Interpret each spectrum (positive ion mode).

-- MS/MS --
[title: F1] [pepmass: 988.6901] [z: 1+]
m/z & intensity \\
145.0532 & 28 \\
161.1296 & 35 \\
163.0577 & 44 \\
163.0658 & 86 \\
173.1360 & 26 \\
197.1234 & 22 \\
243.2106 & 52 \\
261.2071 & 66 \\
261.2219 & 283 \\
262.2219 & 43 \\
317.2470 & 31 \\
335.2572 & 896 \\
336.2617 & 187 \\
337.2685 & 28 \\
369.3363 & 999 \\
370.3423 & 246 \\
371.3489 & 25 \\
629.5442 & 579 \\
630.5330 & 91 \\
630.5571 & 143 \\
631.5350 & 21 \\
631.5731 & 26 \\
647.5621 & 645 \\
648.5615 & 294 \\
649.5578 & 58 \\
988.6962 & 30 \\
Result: Level 3: DGDG 18:3_20:0 | C53H94O15 | [M+NH4]+. Elutes at 4.6 min. CE 20.
Assigned peaks: 243.2106 C18H27+; 261.2071 C14H29O4+; 261.2219 C18H29O+; 335.2572 C21H35O3+; 369.3363 C23H45O3+; 630.5330 C36H72NO7+; 630.5571 C41H74O4+•; 647.5621 C41H75O5+; 649.5578 C37H77O8+; 988.6962 C53H98NO15+ precursor

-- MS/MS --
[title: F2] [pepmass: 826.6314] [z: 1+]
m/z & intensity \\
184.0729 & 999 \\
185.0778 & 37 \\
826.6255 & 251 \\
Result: Likely formula C47H88NO8P ([M+H]+, ion C47H89NO8P+). Likely class: Glycerophospholipids. Estimated probability 0.99. Elutes at 5.1 min. CE 20.
Assigned peaks: 184.0729 C5H15NO4P+; 826.6255 C47H89NO8P+ precursor

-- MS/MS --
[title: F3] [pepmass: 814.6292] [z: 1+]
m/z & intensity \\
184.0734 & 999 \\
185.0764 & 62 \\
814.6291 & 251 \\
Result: Likely formula C46H88NO8P ([M+H]+, ion C46H89NO8P+). Likely class: Glycerophospholipids. Estimated probability 1.00. Elutes at 5.1 min. CE 20.
Assigned peaks: 184.0734 C5H15NO4P+; 814.6291 C46H89NO8P+ precursor

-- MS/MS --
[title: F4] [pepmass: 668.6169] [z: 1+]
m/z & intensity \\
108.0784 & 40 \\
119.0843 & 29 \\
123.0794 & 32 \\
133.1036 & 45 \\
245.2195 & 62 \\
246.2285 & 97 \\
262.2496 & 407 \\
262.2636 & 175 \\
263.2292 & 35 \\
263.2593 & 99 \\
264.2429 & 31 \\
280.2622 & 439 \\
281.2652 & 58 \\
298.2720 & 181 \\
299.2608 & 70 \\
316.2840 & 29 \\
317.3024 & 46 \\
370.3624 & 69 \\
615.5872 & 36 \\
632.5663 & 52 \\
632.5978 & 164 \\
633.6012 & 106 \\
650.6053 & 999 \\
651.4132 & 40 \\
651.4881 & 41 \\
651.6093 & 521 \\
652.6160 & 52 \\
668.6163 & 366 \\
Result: Likely formula C41H81NO5 ([M+H]+, ion C41H82NO5+). Likely class: Sphingolipids. Estimated probability 0.96. Elutes at 5.4 min. CE 20.
Assigned peaks: 280.2622 C18H34NO+; 298.2720 C18H36NO2+; 632.5978 C41H78NO3+ loss of 2 H2O; 650.6053 C41H80NO4+ loss of H2O; 668.6163 C41H82NO5+ precursor

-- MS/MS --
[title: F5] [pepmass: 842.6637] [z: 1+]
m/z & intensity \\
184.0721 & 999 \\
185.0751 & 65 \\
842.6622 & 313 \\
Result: Likely formula C48H92NO8P ([M+H]+, ion C48H93NO8P+). Likely class: Glycerophospholipids. Estimated probability 0.99. Elutes at 5.7 min. CE 20.
Assigned peaks: 184.0721 C5H15NO4P+; 842.6622 C48H93NO8P+ precursor

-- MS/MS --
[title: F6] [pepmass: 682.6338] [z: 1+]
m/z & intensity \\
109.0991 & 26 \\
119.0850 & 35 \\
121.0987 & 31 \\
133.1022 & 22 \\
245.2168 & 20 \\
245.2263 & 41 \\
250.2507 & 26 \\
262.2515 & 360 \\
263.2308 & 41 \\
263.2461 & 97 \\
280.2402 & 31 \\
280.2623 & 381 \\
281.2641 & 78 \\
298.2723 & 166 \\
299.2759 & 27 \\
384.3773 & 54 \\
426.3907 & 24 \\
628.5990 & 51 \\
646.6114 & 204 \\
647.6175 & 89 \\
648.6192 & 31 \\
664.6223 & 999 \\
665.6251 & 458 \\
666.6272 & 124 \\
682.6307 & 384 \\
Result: Composition C42H84NO5+; not identified further. Likely class: Sphingolipids. Estimated probability 1.00. Elutes at 5.7 min. CE 20.
Assigned peaks: 245.2263 C18H29+; 262.2515 C18H32N+; 280.2623 C18H34NO+; 298.2723 C18H36NO2+; 646.6114 C42H80NO3+ loss of 2 H2O; 664.6223 C42H82NO4+ loss of H2O; 682.6307 C42H84NO5+ precursor

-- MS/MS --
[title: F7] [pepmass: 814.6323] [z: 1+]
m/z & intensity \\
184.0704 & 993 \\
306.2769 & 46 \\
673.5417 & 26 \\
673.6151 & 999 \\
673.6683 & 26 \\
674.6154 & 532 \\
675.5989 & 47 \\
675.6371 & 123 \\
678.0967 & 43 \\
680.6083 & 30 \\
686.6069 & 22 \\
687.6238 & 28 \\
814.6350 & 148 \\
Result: Composition C46H89NO8P+; not identified further. Likely class: Glycerophospholipids. Estimated probability 0.97. Elutes at 5.8 min. CE 20.
Assigned peaks: 306.2769 C20H36NO+; 673.6151 C44H81O4+; 814.6350 C46H89NO8P+ precursor

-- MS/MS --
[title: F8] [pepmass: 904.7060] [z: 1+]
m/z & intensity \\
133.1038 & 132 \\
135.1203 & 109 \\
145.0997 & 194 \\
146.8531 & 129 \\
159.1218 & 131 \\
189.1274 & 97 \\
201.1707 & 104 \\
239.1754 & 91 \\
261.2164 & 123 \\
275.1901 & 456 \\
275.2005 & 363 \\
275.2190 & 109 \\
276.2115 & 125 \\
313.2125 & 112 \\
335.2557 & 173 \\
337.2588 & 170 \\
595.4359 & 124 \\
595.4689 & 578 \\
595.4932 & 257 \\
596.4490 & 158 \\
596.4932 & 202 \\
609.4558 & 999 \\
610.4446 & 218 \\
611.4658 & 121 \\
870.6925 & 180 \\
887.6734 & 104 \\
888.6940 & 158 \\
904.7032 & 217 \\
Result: Composition C57H94NO7+; not identified further. Estimated probability 1.00. Elutes at 6.7 min. CE 20.
Assigned peaks: 189.1274 C13H17O+; 275.1901 C17H25NO2+•; 275.2005 C18H27O2+; 335.2557 C21H35O3+; 337.2588 C17H37O6+; 595.4359 C38H59O5+; 595.4689 C39H63O4+; 595.4932 C36H67O6+; 596.4490 C34H62NO7+; 609.4558 C39H61O5+; 610.4446 C38H60NO5+; 611.4658 C39H63O5+; 887.6734 C57H91O7+ loss of NH3; 904.7032 C57H94NO7+ precursor

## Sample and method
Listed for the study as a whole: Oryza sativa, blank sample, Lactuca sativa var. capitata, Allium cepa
MS platform: Waters Xevo G2 Q-Tof
This injection: tissue: leaf, stem; growth med: soil (promix and vermiculite); organism: Valerianella locusta
Dataset: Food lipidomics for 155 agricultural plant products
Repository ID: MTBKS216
